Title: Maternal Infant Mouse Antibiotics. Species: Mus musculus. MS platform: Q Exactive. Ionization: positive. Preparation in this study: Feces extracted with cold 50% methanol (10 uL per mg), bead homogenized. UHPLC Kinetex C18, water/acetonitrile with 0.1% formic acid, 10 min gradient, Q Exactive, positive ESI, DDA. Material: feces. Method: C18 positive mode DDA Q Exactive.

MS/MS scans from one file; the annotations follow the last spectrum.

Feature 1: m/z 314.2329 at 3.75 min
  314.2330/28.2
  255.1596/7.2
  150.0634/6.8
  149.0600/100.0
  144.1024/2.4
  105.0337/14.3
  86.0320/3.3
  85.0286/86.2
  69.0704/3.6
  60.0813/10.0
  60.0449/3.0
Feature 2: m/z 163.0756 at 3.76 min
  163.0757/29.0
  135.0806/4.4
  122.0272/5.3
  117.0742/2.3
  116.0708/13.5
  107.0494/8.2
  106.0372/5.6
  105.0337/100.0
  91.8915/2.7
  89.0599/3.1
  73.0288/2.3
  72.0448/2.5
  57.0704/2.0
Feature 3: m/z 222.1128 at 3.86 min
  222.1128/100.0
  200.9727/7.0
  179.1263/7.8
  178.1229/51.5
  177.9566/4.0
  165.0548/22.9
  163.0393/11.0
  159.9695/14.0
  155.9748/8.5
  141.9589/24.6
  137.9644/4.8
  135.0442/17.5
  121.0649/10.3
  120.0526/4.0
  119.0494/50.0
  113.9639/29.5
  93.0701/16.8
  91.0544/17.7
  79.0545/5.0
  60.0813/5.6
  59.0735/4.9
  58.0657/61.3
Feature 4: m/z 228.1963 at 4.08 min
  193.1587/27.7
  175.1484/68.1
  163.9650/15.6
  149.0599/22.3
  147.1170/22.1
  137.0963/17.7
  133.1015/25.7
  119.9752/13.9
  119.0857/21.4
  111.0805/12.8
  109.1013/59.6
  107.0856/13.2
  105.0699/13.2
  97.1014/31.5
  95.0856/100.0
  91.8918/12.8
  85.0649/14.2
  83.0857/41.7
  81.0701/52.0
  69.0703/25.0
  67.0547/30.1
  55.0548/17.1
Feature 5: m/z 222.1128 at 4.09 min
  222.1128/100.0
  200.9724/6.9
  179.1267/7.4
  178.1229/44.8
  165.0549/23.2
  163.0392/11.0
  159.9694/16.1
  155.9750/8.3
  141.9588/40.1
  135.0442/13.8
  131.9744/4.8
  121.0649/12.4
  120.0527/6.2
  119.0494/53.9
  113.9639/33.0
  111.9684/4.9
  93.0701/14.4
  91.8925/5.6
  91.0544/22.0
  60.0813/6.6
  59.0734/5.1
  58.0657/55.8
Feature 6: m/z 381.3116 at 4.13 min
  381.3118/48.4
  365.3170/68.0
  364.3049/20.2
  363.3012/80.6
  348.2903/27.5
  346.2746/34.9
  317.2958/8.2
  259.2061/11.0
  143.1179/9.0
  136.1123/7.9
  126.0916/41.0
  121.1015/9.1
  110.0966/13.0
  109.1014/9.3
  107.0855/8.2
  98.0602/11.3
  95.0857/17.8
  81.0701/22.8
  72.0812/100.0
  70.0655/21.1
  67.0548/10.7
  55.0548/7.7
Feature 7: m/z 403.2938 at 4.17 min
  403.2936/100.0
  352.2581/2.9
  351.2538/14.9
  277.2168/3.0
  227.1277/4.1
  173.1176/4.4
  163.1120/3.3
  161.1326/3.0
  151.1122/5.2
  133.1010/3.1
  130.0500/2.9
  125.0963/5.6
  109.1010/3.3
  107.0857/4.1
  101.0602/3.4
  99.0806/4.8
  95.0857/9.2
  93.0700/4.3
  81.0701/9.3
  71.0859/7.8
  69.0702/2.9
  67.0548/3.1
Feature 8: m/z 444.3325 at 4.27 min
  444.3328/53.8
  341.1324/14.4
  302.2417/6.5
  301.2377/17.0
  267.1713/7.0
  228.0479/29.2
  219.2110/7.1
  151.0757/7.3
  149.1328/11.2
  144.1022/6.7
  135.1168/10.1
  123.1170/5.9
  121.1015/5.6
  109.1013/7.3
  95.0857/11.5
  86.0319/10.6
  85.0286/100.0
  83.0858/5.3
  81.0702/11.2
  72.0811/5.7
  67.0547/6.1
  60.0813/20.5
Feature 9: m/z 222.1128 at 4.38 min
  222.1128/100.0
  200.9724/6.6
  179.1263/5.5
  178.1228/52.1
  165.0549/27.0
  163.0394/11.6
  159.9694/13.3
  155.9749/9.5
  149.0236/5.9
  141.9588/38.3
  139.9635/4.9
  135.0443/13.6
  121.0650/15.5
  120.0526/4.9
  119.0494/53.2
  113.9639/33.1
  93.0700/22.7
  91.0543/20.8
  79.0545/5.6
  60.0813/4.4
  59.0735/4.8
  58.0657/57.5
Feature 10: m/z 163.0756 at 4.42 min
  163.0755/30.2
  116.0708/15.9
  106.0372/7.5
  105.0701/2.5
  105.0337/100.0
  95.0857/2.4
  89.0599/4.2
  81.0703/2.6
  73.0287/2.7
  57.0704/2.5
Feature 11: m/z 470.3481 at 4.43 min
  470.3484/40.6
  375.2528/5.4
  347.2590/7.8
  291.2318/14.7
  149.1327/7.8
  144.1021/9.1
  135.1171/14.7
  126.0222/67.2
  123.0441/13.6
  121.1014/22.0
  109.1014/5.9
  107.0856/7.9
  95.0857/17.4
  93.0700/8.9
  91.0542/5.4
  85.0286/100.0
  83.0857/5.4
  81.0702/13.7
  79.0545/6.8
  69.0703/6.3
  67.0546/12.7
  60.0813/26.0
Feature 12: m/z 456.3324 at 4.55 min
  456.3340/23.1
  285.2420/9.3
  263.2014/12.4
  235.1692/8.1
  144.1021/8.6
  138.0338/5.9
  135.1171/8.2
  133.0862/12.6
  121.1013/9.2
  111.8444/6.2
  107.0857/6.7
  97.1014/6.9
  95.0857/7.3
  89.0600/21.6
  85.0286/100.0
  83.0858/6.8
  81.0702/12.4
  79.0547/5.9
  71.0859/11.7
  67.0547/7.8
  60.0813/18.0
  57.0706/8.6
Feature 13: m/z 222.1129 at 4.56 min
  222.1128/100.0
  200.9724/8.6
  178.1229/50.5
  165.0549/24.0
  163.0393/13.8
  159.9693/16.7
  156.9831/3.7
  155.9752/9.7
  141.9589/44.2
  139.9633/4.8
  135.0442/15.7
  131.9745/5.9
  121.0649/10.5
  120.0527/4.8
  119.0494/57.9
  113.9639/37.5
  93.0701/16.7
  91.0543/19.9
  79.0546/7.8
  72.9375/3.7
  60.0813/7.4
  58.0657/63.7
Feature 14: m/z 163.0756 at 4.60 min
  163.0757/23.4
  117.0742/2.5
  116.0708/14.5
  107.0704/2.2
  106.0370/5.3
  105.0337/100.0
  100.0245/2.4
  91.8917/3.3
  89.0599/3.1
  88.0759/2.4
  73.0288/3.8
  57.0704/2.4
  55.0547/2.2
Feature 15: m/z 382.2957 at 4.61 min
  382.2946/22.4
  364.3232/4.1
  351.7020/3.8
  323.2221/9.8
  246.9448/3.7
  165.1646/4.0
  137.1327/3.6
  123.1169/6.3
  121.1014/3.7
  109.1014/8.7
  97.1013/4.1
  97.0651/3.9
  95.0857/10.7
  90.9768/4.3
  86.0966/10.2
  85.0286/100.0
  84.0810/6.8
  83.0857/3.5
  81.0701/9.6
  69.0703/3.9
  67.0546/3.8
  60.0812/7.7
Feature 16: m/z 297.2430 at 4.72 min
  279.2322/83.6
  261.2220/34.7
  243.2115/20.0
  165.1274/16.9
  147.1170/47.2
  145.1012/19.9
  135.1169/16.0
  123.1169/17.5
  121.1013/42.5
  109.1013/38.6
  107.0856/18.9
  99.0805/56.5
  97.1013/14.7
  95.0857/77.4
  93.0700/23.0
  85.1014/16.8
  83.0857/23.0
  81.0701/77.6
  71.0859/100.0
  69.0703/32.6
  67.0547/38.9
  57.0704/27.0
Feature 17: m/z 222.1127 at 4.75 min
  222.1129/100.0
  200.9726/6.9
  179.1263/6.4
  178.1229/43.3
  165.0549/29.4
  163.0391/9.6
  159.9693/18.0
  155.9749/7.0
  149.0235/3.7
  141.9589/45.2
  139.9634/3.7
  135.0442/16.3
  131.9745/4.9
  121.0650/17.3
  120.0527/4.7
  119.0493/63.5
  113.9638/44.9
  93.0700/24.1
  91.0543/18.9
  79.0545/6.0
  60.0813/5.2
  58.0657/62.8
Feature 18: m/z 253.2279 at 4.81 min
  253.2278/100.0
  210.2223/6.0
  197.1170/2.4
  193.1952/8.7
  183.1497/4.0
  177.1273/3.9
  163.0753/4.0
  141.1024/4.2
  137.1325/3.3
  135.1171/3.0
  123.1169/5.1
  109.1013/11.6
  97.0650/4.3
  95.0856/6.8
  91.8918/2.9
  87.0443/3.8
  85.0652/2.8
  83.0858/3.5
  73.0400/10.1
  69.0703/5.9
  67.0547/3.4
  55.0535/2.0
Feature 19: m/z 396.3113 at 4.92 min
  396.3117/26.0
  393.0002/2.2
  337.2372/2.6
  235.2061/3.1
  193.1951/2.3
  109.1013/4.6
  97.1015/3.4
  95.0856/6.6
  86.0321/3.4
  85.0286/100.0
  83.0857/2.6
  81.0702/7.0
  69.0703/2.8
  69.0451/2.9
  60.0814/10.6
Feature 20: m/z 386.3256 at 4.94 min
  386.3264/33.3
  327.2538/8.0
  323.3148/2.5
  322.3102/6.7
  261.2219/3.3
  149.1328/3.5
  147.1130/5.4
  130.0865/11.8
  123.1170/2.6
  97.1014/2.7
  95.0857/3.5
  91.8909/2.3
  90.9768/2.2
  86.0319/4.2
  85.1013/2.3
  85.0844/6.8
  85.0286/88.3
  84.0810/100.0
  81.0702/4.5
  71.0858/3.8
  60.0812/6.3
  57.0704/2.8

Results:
1 (314.2329): Level 3: CAR 10:1 | C17H31NO4 | [M+H]+. The chain is known only by its carbons and double bonds.
Annotated peaks: 60.0813 C3H10N+; 85.0286 C4H5O2+; 105.0337 C7H5O+; 149.0600 C9H9O2+ loss of C8H23NO2; 255.1596 C14H23O4+ loss of C3H9N; 314.2330 precursor
2 (163.0756): Composition C10H11O2+; not identified further. Possibly formed in the source. Confidence 1.00.
Annotated peaks: 105.0337 C7H5O+ loss of C3H6O; 107.0494 C7H7O+ loss of C3H4O; 135.0806 C9H11O+ loss of CO; 163.0757 precursor
3 (222.1128): Composition C12H16NO3+; not identified further. Possibly formed in the source.
Annotated peaks: 58.0657 C3H8N+ loss of C9H8O3; 60.0813 C3H10N+ loss of C9H6O3; 79.0545 C6H7+ loss of C6H9NO3; 91.0544 C7H7+ loss of C5H9NO3; 93.0701 C7H9+ loss of C5H7NO3; 119.0494 C8H7O+ loss of C4H9NO2; 121.0649 C8H9O+ loss of C4H7NO2; 135.0442 C8H7O2+ loss of C4H9NO; 163.0393 C9H7O3+ loss of C3H9N; 165.0548 C9H9O3+ loss of C3H7N; 178.1229 C11H16NO+ loss of CO2; 222.1128 precursor
4 (228.1963): Composition C13H26NO2+; not identified further. Likely class: Fatty Acyls.
Annotated peaks: 55.0548 C4H7+ loss of C9H19NO2; 67.0547 C5H7+ loss of C8H19NO2; 69.0703 C5H9+ loss of C8H17NO2; 81.0701 C6H9+ loss of C7H17NO2; 83.0857 C6H11+ loss of C7H15NO2; 85.0649 C5H9O+ loss of C8H17NO; 95.0856 C7H11+ loss of C6H15NO2; 97.1014 C7H13+ loss of C6H13NO2; 105.0699 C8H9+ loss of C5H17NO2; 107.0856 C8H11+ loss of C5H15NO2; 109.1013 C8H13+ loss of C5H13NO2; 111.0805 C7H11O+ loss of C6H15NO; 119.0857 C9H11+ loss of C4H15NO2; 133.1015 C10H13+ loss of C3H13NO2; 147.1170 C11H15+ loss of C2H11NO2; 175.1484 C13H19+ loss of 2 H2O + NH3; 193.1587 C13H21O+ loss of H2O + NH3
5 (222.1128): Composition C12H16NO3+; not identified further.
Annotated peaks: 58.0657 C3H8N+ loss of C9H8O3; 60.0813 C3H10N+ loss of C9H6O3; 91.0544 C7H7+ loss of C5H9NO3; 93.0701 C7H9+ loss of C5H7NO3; 119.0494 C8H7O+ loss of C4H9NO2; 121.0649 C8H9O+ loss of C4H7NO2; 135.0442 C8H7O2+ loss of C4H9NO; 163.0392 C9H7O3+ loss of C3H9N; 165.0549 C9H9O3+ loss of C3H7N; 178.1229 C11H16NO+ loss of CO2; 222.1128 precursor
6 (381.3116): Composition C22H41N2O3+; not identified further.
Annotated peaks: 55.0548 C4H7+; 67.0548 C5H7+; 70.0655 C4H8N+; 72.0812 C4H10N+; 81.0701 C6H9+; 95.0857 C7H11+; 98.0602 C5H8NO+; 107.0855 C8H11+; 109.1014 C8H13+; 110.0966 C7H12N+; 121.1015 C9H13+; 126.0916 C7H12NO+; 136.1123 C9H14N+; 143.1179 C7H15N2O+; 317.2958 C21H37N2+ loss of CH2O2 + H2O; 346.2746 C22H36NO2+ loss of H2O + NH3; 363.3012 C22H39N2O2+ loss of H2O; 381.3118 precursor
7 (403.2938): Composition C22H40N2NaO3+; not identified further. Another ion of the same compound would help confirm this.
Annotated peaks: 67.0548 C5H7+; 69.0702 C5H9+; 71.0859 C5H11+; 81.0701 C6H9+; 93.0700 C7H9+; 95.0857 C7H11+; 99.0806 C6H11O+; 101.0602 C5H9O2+; 107.0857 C8H11+; 109.1010 C8H13+; 125.0963 C8H13O+; 130.0500 C5H8NO3+; 133.1010 C10H13+; 151.1122 C10H15O+; 161.1326 C12H17+; 163.1120 C11H15O+; 173.1176 C9H17O3+; 277.2168 C18H29O2+ loss of C4H11N2NaO; 403.2936 precursor
8 (444.3325): Lipid: CAR 17:1;O2 (C24H45NO6, [M+H]+).
Annotated peaks: 60.0813 C3H10N+; 67.0547 C5H7+; 72.0811 C4H10N+; 81.0702 C6H9+; 83.0858 C6H11+; 85.0286 C4H5O2+; 95.0857 C7H11+; 109.1013 C8H13+; 121.1015 C9H13+; 123.1170 C9H15+; 135.1168 C10H15+; 144.1022 C7H14NO2+; 149.1328 C11H17+; 151.0757 C9H11O2+; 219.2110 C16H27+; 301.2377 C17H33O4+ loss of C7H13NO2; 444.3328 precursor
9 (222.1128): Composition C12H16NO3+; not identified further. Confidence 1.00.
Annotated peaks: 58.0657 C3H8N+ loss of C9H8O3; 60.0813 C3H10N+ loss of C9H6O3; 79.0545 C6H7+ loss of C6H9NO3; 91.0543 C7H7+ loss of C5H9NO3; 93.0700 C7H9+ loss of C5H7NO3; 119.0494 C8H7O+ loss of C4H9NO2; 121.0650 C8H9O+ loss of C4H7NO2; 135.0443 C8H7O2+ loss of C4H9NO; 149.0236 C8H5O3+ loss of C4H11N; 163.0394 C9H7O3+ loss of C3H9N; 165.0549 C9H9O3+ loss of C3H7N; 178.1228 C11H16NO+ loss of CO2; 222.1128 precursor
10 (163.0756): Composition C10H11O2+; not identified further. Possibly formed in the source. Confidence 1.00.
Annotated peaks: 105.0337 C7H5O+ loss of C3H6O; 163.0755 precursor
11 (470.3481): [M+H]+ of CAR 19:2;O2, C26H47NO6 (rule-based lipid annotation).
Annotated peaks: 60.0813 C3H10N+; 67.0546 C5H7+; 69.0703 C5H9+; 79.0545 C6H7+; 81.0702 C6H9+; 83.0857 C6H11+; 85.0286 C4H5O2+; 91.0542 C7H7+; 93.0700 C7H9+; 95.0857 C7H11+; 107.0856 C8H11+; 109.1014 C8H13+; 121.1014 C9H13+; 123.0441 C7H7O2+; 135.1171 C10H15+; 144.1021 C7H14NO2+; 149.1327 C11H17+; 291.2318 C19H31O2+ loss of C7H17NO4; 375.2528 C23H35O4+ loss of C3H13NO2; 470.3484 precursor
12 (456.3324): [M+H]+ of CAR 18:2;O2, C25H45NO6 (rule-based lipid annotation).
Annotated peaks: 57.0706 C4H9+; 60.0813 C3H10N+; 67.0547 C5H7+; 71.0859 C5H11+; 79.0547 C6H7+; 81.0702 C6H9+; 83.0858 C6H11+; 85.0286 C4H5O2+; 95.0857 C7H11+; 97.1014 C7H13+; 107.0857 C8H11+; 121.1013 C9H13+; 135.1171 C10H15+; 144.1021 C7H14NO2+; 235.1692 C15H23O2+; 263.2014 C17H27O2+ loss of C8H19NO4; 285.2420 C17H33O3+ loss of C8H13NO3; 456.3340 precursor
13 (222.1129): Composition C12H16NO3+; not identified further.
Annotated peaks: 58.0657 C3H8N+ loss of C9H8O3; 60.0813 C3H10N+ loss of C9H6O3; 79.0546 C6H7+ loss of C6H9NO3; 91.0543 C7H7+ loss of C5H9NO3; 93.0701 C7H9+ loss of C5H7NO3; 119.0494 C8H7O+ loss of C4H9NO2; 121.0649 C8H9O+ loss of C4H7NO2; 135.0442 C8H7O2+ loss of C4H9NO; 163.0393 C9H7O3+ loss of C3H9N; 165.0549 C9H9O3+ loss of C3H7N; 178.1229 C11H16NO+ loss of CO2; 222.1128 precursor
14 (163.0756): Composition C10H11O2+; not identified further. Possibly formed in the source. Confidence 1.00.
Annotated peaks: 105.0337 C7H5O+ loss of C3H6O; 163.0757 precursor
15 (382.2957): acylcarnitine; CAR 15:2; C22H39NO4; [M+H]+.
Annotated peaks: 60.0812 C3H10N+; 81.0701 C6H9+; 84.0810 C5H10N+; 85.0286 C4H5O2+; 86.0966 C5H12N+; 95.0857 C7H11+; 97.1013 C7H13+; 109.1014 C8H13+; 123.1169 C9H15+; 323.2221 C19H31O4+ loss of C3H9N; 382.2946 precursor
16 (297.2430): Composition C18H33O3+; not identified further. Confidence 1.00.
Annotated peaks: 57.0704 C4H9+; 67.0547 C5H7+; 69.0703 C5H9+; 71.0859 C5H11+; 81.0701 C6H9+; 83.0857 C6H11+; 85.1014 C6H13+; 93.0700 C7H9+; 95.0857 C7H11+; 97.1013 C7H13+; 99.0805 C6H11O+ loss of C12H22O2; 107.0856 C8H11+ loss of C10H22O3; 109.1013 C8H13+ loss of C10H20O3; 121.1013 C9H13+ loss of C9H20O3; 123.1169 C9H15+ loss of C9H18O3; 135.1169 C10H15+ loss of C8H18O3; 145.1012 C11H13+ loss of C7H20O3; 147.1170 C11H15+ loss of C7H18O3; 165.1274 C11H17O+ loss of C7H16O2; 243.2115 C18H27+ loss of 3 H2O; 261.2220 C18H29O+ loss of 2 H2O; 279.2322 C18H31O2+ loss of H2O
17 (222.1127): Composition C12H16NO3+; not identified further.
Annotated peaks: 58.0657 C3H8N+ loss of C9H8O3; 60.0813 C3H10N+ loss of C9H6O3; 79.0545 C6H7+ loss of C6H9NO3; 91.0543 C7H7+ loss of C5H9NO3; 93.0700 C7H9+ loss of C5H7NO3; 119.0493 C8H7O+ loss of C4H9NO2; 121.0650 C8H9O+ loss of C4H7NO2; 135.0442 C8H7O2+ loss of C4H9NO; 149.0235 C8H5O3+ loss of C4H11N; 163.0391 C9H7O3+ loss of C3H9N; 165.0549 C9H9O3+ loss of C3H7N; 178.1229 C11H16NO+ loss of CO2; 222.1129 precursor
18 (253.2279): Composition C15H29N2O+; not identified further.
Annotated peaks: 55.0535 C4H7+ loss of C11H22N2O; 67.0547 C5H7+ loss of C10H22N2O; 69.0703 C5H9+ loss of C10H20N2O; 73.0400 C2H5N2O+ loss of C13H24; 83.0858 C6H11+ loss of C9H18N2O; 85.0652 C5H9O+ loss of C10H20N2; 95.0856 C7H11+ loss of C8H18N2O; 97.0650 C6H9O+ loss of C9H20N2; 109.1013 C8H13+ loss of C7H16N2O; 123.1169 C9H15+ loss of C6H14N2O; 135.1171 C10H15+ loss of C5H14N2O; 137.1325 C10H17+ loss of C5H12N2O; 141.1024 C7H13N2O+ loss of C8H16; 183.1497 C10H19N2O+ loss of C5H10; 193.1952 C14H25+ loss of CH4N2O; 210.2223 C14H28N+ loss of HNCO; 253.2278 precursor
19 (396.3113): [M+H]+ of CAR 16:2, C23H41NO4 (rule-based lipid annotation).
Annotated peaks: 60.0814 C3H10N+; 81.0702 C6H9+; 85.0286 C4H5O2+; 95.0856 C7H11+; 109.1013 C8H13+; 396.3117 precursor
20 (386.3256): acylcarnitine; CAR 15:0; C22H43NO4; [M+H]+.
Annotated peaks: 60.0812 C3H10N+; 81.0702 C6H9+; 84.0810 C5H10N+; 85.0286 C4H5O2+; 130.0865 C6H12NO2+; 322.3102 C21H40NO+ loss of CH2O2 + H2O; 327.2538 C19H35O4+ loss of C3H9N; 386.3264 precursor
